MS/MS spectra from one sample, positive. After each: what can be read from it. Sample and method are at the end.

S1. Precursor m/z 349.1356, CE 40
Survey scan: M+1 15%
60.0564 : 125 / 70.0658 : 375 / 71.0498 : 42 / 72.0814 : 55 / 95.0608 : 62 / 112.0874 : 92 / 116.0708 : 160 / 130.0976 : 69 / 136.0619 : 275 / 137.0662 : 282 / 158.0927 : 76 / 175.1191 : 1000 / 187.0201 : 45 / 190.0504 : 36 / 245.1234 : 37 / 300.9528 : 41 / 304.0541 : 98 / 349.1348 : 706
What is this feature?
Ion C12H21N4O8+, likely [M+H]+ of C12H20N4O8; structure open. Elutes at 2.0 min.
Peaks:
349.1348 precursor
187.0201 C2H7N2O8+
175.1191 C6H15N4O2+
158.0927 C6H12N3O2+
130.0976 C5H12N3O+
116.0708 C5H10NO2+
112.0874 C5H10N3+
95.0608 C5H7N2+
72.0814 C4H10N+
71.0498 C4H7O+
70.0658 C4H8N+

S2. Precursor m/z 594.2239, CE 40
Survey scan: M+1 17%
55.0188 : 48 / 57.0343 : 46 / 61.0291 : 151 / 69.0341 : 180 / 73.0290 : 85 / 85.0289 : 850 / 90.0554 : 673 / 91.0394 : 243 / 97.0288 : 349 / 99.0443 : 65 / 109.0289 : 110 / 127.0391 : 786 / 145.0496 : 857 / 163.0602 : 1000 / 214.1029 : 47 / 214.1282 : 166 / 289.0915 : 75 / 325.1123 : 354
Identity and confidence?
Ion formula C21H40NO18+; adduct and structure open. Class: Organooxygen compounds. Elutes at 1.4 min.
Peaks:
289.0915 C12H17O8+
163.0602 C6H11O5+
145.0496 C6H9O4+
127.0391 C6H7O3+
109.0289 C6H5O2+
99.0443 C5H7O2+
97.0288 C5H5O2+
91.0394 C3H7O3+
85.0289 C4H5O2+
73.0290 C3H5O2+
69.0341 C4H5O+
61.0291 C2H5O2+
57.0343 C3H5O+
55.0188 C3H3O+

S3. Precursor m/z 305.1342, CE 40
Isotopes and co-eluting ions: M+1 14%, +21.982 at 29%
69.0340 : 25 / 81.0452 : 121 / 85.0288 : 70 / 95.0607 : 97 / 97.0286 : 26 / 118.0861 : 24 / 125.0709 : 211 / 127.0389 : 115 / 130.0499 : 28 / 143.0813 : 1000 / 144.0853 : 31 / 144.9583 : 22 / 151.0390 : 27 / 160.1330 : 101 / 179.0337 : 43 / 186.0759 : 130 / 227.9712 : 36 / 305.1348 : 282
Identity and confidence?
Ion C12H21N2O7+, likely [M+H]+ of C12H20N2O7; structure open. Elutes at 1.4 min.
Peaks:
305.1348 precursor
186.0759 C8H12NO4+
179.0337 C9H7O4+
160.1330 C8H18NO2+
143.0813 C6H11N2O2+
127.0389 C6H7O3+
125.0709 C6H9N2O+
95.0607 C5H7N2+
85.0288 C4H5O2+
81.0452 C4H5N2+

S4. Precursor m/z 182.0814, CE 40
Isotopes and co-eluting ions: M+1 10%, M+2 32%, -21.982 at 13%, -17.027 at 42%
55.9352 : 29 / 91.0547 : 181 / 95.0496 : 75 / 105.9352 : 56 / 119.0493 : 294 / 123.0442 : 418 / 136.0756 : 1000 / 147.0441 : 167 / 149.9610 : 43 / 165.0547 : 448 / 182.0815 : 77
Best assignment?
Ion formula C9H12NO3+; adduct and structure open. Class: Carboxylic acids and derivatives. Elutes at 1.5 min.
Peaks:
182.0815 precursor
165.0547 C9H9O3+ loss of NH3
147.0441 C9H7O2+ loss of H2O + NH3
136.0756 C8H10NO+ loss of CH2O2
123.0442 C7H7O2+ loss of C2H5NO
119.0493 C8H7O+ loss of CH5NO2
95.0496 C6H7O+ loss of C3H5NO2
91.0547 C7H7+ loss of C2H5NO3

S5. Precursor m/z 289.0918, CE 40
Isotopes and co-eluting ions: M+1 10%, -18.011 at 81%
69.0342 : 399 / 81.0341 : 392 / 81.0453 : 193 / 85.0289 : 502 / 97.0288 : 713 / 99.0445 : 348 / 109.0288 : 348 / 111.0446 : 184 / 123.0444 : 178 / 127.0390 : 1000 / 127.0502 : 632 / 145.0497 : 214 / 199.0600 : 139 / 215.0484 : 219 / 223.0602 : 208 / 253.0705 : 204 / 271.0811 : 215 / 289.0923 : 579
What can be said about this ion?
Ion formula C12H17O8+; adduct and structure open. Elutes at 1.4 min.
Peaks:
289.0923 precursor
271.0811 C12H15O7+ loss of H2O
253.0705 C12H13O6+ loss of 2 H2O
223.0602 C11H11O5+ loss of CH6O3
199.0600 C9H11O5+ loss of C3H6O3
145.0497 C6H9O4+
127.0390 C6H7O3+
123.0444 C7H7O2+
111.0446 C6H7O2+
109.0288 C6H5O2+
99.0445 C5H7O2+
97.0288 C5H5O2+
85.0289 C4H5O2+
81.0341 C5H5O+
69.0342 C4H5O+

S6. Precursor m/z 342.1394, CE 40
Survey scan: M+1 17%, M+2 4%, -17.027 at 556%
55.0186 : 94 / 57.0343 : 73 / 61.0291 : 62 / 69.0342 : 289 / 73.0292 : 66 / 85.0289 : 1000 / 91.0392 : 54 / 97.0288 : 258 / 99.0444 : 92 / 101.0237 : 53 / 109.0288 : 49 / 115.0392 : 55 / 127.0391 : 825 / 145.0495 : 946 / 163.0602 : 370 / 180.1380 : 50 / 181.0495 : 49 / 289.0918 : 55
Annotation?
Ion C12H24NO10+, likely [M+NH4]+ of C12H20O10; structure open. Elutes at 1.4 min.
Peaks:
289.0918 C12H17O8+ loss of 2 H2O + NH3
181.0495 C9H9O4+
163.0602 C6H11O5+
145.0495 C6H9O4+
127.0391 C6H7O3+
115.0392 C5H7O3+
109.0288 C6H5O2+
101.0237 C4H5O3+
99.0444 C5H7O2+
97.0288 C5H5O2+
91.0392 C3H7O3+
85.0289 C4H5O2+
73.0292 C3H5O2+
69.0342 C4H5O+
61.0291 C2H5O2+
57.0343 C3H5O+
55.0186 C3H3O+
Chance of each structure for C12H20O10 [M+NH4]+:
0.11 bis-fructose 2',1:2,1'-dianhydride, OCC1OC2(COC3(CO2)OC(CO)C(O)C3O)C(O)C1O
0.10 OCC1OC(O)C(O)C(O)C1OC1OC2COC(C2O)C1O
0.10 OCC1OC2OCC3(OCC(O)C(O)C3O)OC2C(O)C1O
0.10 OCC1OC2OC3C(OC(CO)C(O)C3O)OC2C(O)C1O
0.09 OCC1OC2OCC3(OC(CO)C(O)C3O)OC2C(O)C1O
0.50 not listed

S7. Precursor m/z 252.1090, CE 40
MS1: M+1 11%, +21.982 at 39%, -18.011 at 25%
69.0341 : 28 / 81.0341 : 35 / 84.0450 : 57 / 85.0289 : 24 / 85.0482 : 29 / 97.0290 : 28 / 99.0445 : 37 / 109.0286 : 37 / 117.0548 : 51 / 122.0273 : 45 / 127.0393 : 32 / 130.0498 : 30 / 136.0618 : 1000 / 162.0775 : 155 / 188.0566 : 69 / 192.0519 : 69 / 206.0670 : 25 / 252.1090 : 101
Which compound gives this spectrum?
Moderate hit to Deoxyadenosine, Nc1ncnc2c1ncn2C1CC(O)C(CO)O1; C10H13N5O3 as [M+H]+. The formula is firmer than the structure. Ambiguous: cordycepin (Nc1ncnc2c1ncn2C1OC(CO)CC1O) fits too. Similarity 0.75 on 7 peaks. Elutes at 1.5 min.
Peaks:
252.1090 precursor
136.0618 C5H6N5+
117.0548 C5H9O3+
99.0445 C5H7O2+
81.0341 C5H5O+
69.0341 C4H5O+

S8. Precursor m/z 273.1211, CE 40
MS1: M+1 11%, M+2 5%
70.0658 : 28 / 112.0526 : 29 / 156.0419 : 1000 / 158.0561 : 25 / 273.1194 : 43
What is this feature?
Ion formula C10H22KN2O4+; adduct and structure open. Another ion of the same compound would help confirm this. Elutes at 1.3 min.
Peaks:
273.1194 precursor
156.0419 C5H11KNO2+

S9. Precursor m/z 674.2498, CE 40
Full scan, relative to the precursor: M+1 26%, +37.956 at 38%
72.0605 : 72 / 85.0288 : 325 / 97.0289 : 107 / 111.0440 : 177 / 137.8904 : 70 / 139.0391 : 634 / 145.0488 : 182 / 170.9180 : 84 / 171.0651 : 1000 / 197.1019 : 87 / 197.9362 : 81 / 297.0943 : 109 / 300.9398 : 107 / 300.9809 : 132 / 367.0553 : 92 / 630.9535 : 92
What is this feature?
Ion C26H44NO19+, likely [M+NH4]+ of C26H40O19; structure open. Elutes at 1.5 min.
Peaks:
197.1019 C7H17O6+
171.0651 C8H11O4+
139.0391 C7H7O3+
111.0440 C6H7O2+
97.0289 C5H5O2+
85.0288 C4H5O2+

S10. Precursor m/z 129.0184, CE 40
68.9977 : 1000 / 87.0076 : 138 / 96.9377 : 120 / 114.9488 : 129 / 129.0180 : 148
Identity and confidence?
Ion formula C5H5O4+; adduct and structure open. May be an in-source fragment. Elutes at 2.1 min.
Peaks:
129.0180 precursor
87.0076 C3H3O3+ loss of C2H2O
68.9977 C3HO2+ loss of C2H4O2

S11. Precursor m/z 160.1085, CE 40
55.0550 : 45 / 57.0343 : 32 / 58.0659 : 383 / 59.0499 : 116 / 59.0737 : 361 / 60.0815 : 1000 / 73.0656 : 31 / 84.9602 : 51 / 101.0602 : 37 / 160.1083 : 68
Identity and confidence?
Ion formula C6H14N3O2+; adduct and structure open. Elutes at 2.1 min.
Peaks:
160.1083 precursor
60.0815 C3H10N+
59.0499 C3H7O+
58.0659 C3H8N+
55.0550 C4H7+

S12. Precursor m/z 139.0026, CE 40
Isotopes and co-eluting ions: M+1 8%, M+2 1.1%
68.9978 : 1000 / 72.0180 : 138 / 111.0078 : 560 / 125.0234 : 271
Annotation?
Ion formula C6H3O4+; adduct and structure open. Elutes at 2.2 min.
Peaks:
111.0078 C5H3O3+ loss of CO
68.9978 C3HO2+ loss of C3H2O2

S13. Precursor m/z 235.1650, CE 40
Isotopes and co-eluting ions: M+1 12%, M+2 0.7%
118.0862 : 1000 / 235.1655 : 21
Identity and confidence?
Ion formula C10H23N2O4+; adduct and structure open. Class: Carboxylic acids and derivatives. Elutes at 1.3 min.
Peaks:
235.1655 precursor
118.0862 C5H12NO2+

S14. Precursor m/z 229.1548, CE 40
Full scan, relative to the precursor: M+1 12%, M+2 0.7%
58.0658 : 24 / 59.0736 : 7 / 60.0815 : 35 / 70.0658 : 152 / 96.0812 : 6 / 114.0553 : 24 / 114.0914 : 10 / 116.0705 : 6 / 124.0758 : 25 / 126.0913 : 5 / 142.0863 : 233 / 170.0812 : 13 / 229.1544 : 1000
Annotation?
Ion formula C11H21N2O3+; adduct and structure open. Class: Carboxylic acids and derivatives. Elutes at 2.1 min.
Peaks:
229.1544 precursor
170.0812 C8H12NO3+ loss of C3H9N
142.0863 C7H12NO2+ loss of C4H9NO
124.0758 C7H10NO+
114.0914 C6H12NO+
114.0553 C5H8NO2+
70.0658 C4H8N+
60.0815 C3H10N+
58.0658 C3H8N+

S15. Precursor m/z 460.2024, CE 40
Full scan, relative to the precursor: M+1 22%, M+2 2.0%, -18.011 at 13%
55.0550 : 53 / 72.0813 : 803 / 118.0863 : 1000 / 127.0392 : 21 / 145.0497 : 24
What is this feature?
Best ion formula, uncertain: C17H34NO13+. Another ion of the same compound would help confirm this. Elutes at 1.4 min.
Peaks:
118.0863 C5H12NO2+
72.0813 C4H10N+
55.0550 C4H7+

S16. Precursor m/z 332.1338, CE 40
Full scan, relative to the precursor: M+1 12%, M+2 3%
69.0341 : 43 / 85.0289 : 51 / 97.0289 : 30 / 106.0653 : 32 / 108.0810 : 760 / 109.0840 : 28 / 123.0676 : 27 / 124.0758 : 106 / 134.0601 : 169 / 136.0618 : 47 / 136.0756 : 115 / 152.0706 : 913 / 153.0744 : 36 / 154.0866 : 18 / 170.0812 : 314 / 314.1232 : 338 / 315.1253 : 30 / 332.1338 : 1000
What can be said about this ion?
Ion formula C14H22NO8+; adduct and structure open. Class: Pyridines and derivatives. Elutes at 1.4 min.
Peaks:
332.1338 precursor
314.1232 C14H20NO7+ loss of H2O
170.0812 C8H12NO3+
152.0706 C8H10NO2+
136.0756 C8H10NO+
134.0601 C8H8NO+
124.0758 C7H10NO+
108.0810 C7H10N+
85.0289 C4H5O2+
69.0341 C4H5O+

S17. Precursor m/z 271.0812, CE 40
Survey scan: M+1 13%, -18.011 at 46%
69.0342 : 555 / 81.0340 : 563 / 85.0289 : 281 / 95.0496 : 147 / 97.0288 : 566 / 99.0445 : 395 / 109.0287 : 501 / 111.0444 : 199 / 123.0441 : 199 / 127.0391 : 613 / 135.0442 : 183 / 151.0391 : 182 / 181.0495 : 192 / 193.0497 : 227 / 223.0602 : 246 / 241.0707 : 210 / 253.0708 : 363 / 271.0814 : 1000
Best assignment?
Ion formula C12H15O7+; adduct and structure open. Elutes at 1.4 min.
Peaks:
271.0814 precursor
253.0708 C12H13O6+ loss of H2O
241.0707 C11H13O6+ loss of CH2O
223.0602 C11H11O5+ loss of CH4O2
193.0497 C10H9O4+ loss of C2H6O3
181.0495 C9H9O4+ loss of C3H6O3
151.0391 C8H7O3+
135.0442 C8H7O2+
127.0391 C6H7O3+
123.0441 C7H7O2+
111.0444 C6H7O2+
109.0287 C6H5O2+
99.0445 C5H7O2+
97.0288 C5H5O2+
95.0496 C6H7O+
85.0289 C4H5O2+
81.0340 C5H5O+
69.0342 C4H5O+

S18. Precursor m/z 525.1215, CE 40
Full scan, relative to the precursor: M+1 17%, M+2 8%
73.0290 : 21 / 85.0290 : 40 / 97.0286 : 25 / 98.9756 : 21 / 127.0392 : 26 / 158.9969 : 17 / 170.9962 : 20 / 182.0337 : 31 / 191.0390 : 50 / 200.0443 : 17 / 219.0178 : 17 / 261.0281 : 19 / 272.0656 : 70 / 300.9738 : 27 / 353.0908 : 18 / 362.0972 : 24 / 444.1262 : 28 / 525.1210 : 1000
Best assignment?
Ion formula C21H26NaO14+; adduct and structure open. Another ion of the same compound would help confirm this. Elutes at 1.4 min.
Peaks:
525.1210 precursor
362.0972 C16H19NaO8+•
272.0656 C13H13NaO5+•
200.0443 C10H9NaO3+•
182.0337 C10H7NaO2+•
127.0392 C6H7O3+
97.0286 C5H5O2+
85.0290 C4H5O2+
73.0290 C3H5O2+

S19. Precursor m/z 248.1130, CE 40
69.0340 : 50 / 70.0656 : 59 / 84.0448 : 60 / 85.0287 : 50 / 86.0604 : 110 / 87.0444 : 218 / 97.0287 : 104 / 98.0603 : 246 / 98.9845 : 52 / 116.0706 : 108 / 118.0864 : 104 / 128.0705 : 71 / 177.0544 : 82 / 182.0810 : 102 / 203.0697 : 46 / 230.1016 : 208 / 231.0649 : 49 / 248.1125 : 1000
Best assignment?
Ion formula C10H18NO6+; adduct and structure open. Class: Carboxylic acids and derivatives. Elutes at 1.4 min.
Peaks:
248.1125 precursor
182.0810 C9H12NO3+ loss of CH6O3
177.0544 C10H9O3+ loss of H9NO3
128.0705 C6H10NO2+
118.0864 C5H12NO2+
116.0706 C5H10NO2+
98.0603 C5H8NO+
97.0287 C5H5O2+
87.0444 C4H7O2+
86.0604 C4H8NO+
85.0287 C4H5O2+
84.0448 C4H6NO+
70.0656 C4H8N+
69.0340 C4H5O+

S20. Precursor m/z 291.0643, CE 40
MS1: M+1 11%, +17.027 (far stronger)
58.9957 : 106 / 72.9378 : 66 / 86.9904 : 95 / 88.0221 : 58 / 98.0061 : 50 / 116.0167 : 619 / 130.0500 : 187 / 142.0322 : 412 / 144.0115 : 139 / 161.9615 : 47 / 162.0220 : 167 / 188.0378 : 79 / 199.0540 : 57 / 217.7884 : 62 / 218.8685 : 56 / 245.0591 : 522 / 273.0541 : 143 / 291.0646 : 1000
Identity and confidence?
Best ion formula, uncertain: C10H15N2O6S+. Elutes at 2.0 min.
Peaks:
291.0646 precursor
273.0541 C10H13N2O5S+ loss of H2O
245.0591 C9H13N2O4S+ loss of CH2O2
199.0540 C8H11N2O2S+ loss of C2H4O4
188.0378 C7H10NO3S+
162.0220 C5H8NO3S+
144.0115 C5H6NO2S+
142.0322 C6H8NOS+
130.0500 C5H8NO3+
116.0167 C4H6NOS+
98.0061 C4H4NS+
88.0221 C3H6NS+
86.9904 C3H3OS+
58.9957 C2H3S+

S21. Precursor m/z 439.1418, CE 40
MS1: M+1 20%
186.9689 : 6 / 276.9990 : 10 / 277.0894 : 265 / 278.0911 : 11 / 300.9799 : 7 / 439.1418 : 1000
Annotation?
Ion C15H28NaO13+, likely [M+Na]+ of C15H28O13; structure open. Class: Glycerolipids. Elutes at 1.4 min.
Peaks:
439.1418 precursor
277.0894 C9H18NaO8+

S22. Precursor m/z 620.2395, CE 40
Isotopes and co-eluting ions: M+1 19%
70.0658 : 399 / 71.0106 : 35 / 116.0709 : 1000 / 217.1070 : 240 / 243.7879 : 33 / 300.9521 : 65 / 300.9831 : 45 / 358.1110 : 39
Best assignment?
The ion is best explained as C23H42NO18+. Elutes at 1.5 min.
Peaks:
300.9521 C2H5O17+
217.1070 C10H17O5+
116.0709 C5H10NO2+
70.0658 C4H8N+

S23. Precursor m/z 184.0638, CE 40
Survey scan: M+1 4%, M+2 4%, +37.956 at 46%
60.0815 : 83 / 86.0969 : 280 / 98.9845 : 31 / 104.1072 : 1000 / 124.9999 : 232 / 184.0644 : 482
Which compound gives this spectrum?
Ion formula C5H14NO4S+; adduct and structure open. Elutes at 1.3 min.
Peaks:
184.0644 precursor
104.1072 C5H14NO+ loss of SO3
86.0969 C5H12N+ loss of H2O4S
60.0815 C3H10N+

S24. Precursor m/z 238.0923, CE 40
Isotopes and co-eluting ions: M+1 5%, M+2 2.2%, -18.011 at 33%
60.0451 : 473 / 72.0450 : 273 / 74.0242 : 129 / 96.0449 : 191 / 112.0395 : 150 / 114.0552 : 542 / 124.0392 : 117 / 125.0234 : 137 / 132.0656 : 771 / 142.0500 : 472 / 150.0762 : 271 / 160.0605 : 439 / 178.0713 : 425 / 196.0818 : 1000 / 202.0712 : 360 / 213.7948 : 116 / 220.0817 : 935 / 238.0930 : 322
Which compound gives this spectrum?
Ion C8H16NO7+, likely [M+H]+ of C8H15NO7; structure open. Class: Carboxylic acids and derivatives. Elutes at 1.4 min.
Peaks:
238.0930 precursor
220.0817 C8H14NO6+ loss of H2O
202.0712 C8H12NO5+ loss of 2 H2O
196.0818 C6H14NO6+ loss of C2H2O
178.0713 C6H12NO5+ loss of C2H4O2
160.0605 C6H10NO4+ loss of C2H6O3
150.0762 C5H12NO4+ loss of C3H4O3
142.0500 C6H8NO3+ loss of C2H8O4
132.0656 C5H10NO3+
125.0234 C6H5O3+
124.0392 C6H6NO2+
114.0552 C5H8NO2+
112.0395 C5H6NO2+
96.0449 C5H6NO+
74.0242 C2H4NO2+
72.0450 C3H6NO+
60.0451 C2H6NO+
Chance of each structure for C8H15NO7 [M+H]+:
0.27 N-acetyl-glucosaminic acid, CC(=O)NC(C(=O)O)C(O)C(O)C(O)CO
0.04 CC(=O)OC(C(N)C(=O)O)C(O)C(O)CO (in silico)
0.04 CC(=O)OC(C(O)CO)C(O)C(N)C(=O)O (in silico)
0.65 not listed

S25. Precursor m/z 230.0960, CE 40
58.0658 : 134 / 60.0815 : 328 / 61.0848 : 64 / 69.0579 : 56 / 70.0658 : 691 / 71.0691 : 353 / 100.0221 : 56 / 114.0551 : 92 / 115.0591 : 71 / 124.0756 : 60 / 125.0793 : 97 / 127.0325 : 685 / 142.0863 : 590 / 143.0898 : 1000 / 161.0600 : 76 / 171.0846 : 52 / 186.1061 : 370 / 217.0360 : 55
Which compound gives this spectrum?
Ion formula C9H16N3O2S+; adduct and structure open. Class: Carboxylic acids and derivatives. Elutes at 1.4 min.
Peaks:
186.1061 C8H16N3S+ loss of CO2
143.0898 C8H15S+ loss of CHN3O2
142.0863 C7H12NO2+ loss of C2H4N2S
127.0325 C5H7N2S+
124.0756 C7H10NO+
114.0551 C5H8NO2+
100.0221 C4H6NS+
70.0658 C4H8N+
60.0815 C3H10N+
58.0658 C3H8N+

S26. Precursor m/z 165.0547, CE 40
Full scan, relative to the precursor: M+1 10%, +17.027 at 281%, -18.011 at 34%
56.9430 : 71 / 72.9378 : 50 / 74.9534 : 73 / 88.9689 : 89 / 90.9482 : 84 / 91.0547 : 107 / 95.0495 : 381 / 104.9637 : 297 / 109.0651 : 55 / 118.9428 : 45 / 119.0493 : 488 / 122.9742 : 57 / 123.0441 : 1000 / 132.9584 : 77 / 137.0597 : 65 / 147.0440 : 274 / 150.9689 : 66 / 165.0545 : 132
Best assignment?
Ion formula C9H9O3+; adduct and structure open. Elutes at 1.6 min.
Peaks:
165.0545 precursor
147.0440 C9H7O2+ loss of H2O
137.0597 C8H9O2+ loss of CO
123.0441 C7H7O2+ loss of C2H2O
119.0493 C8H7O+ loss of CH2O2
109.0651 C7H9O+ loss of C2O2
95.0495 C6H7O+ loss of C3H2O2
91.0547 C7H7+ loss of C2H2O3

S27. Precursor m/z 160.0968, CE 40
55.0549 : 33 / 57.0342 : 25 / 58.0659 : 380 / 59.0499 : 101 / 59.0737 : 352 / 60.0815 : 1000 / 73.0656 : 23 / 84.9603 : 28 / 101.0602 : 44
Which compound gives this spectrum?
Ion formula C7H14NO3+; adduct and structure open. Elutes at 2.2 min.
Peaks:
101.0602 C5H9O2+ loss of C2H5NO
60.0815 C3H10N+
59.0499 C3H7O+
58.0659 C3H8N+
Chance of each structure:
0.06 C[N+](C)(C)C(C=O)CC(=O)O as [M]+ (in silico)
0.05 C[N+](C)(C)C(CC=O)C(=O)O as [M]+ (in silico)
0.04 C[N+](C)(C)CCC(=O)C(=O)O as [M]+ (in silico)
0.03 3-Dehydrocarnitine, C[N+](C)(C)CC(=O)CC(=O)[O-] as [M+H]+
0.82 not listed

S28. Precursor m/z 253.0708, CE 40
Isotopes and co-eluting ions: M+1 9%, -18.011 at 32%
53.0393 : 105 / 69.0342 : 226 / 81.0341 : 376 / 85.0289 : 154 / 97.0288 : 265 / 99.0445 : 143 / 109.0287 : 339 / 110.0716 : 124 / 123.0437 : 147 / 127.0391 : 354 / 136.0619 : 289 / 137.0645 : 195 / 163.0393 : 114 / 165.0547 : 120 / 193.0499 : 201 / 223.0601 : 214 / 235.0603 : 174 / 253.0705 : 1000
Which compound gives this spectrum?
Ion formula C12H13O6+; adduct and structure open. Elutes at 1.4 min.
Peaks:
253.0705 precursor
235.0603 C12H11O5+ loss of H2O
223.0601 C11H11O5+ loss of CH2O
193.0499 C10H9O4+ loss of C2H4O2
165.0547 C9H9O3+ loss of C3H4O3
163.0393 C9H7O3+ loss of C3H6O3
127.0391 C6H7O3+
123.0437 C7H7O2+
109.0287 C6H5O2+
99.0445 C5H7O2+
97.0288 C5H5O2+
85.0289 C4H5O2+
81.0341 C5H5O+
69.0342 C4H5O+
53.0393 C4H5+

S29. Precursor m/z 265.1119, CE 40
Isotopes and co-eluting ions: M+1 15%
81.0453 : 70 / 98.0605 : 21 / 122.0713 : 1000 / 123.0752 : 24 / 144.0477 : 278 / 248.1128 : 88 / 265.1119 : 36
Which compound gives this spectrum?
Ion formula C12H17N4OS+; adduct and structure open. Class: Diazines. Elutes at 1.4 min.
Peaks:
265.1119 precursor
144.0477 C6H10NOS+
122.0713 C6H8N3+
81.0453 C4H5N2+

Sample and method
Species: Triticum aestivum
MS platform: Thermo Q Exactive HF-X Orbitrap
Material: grain
Extract: 80% methanol
Strain: Zhengmai 7698
Method: positive polarity, C18
Run details: chromatography: Reversed phase; Thermo Hypersil GOLD C18 (100 x 2.1mm, 1.9um); cultivar: ZM7698
Dataset: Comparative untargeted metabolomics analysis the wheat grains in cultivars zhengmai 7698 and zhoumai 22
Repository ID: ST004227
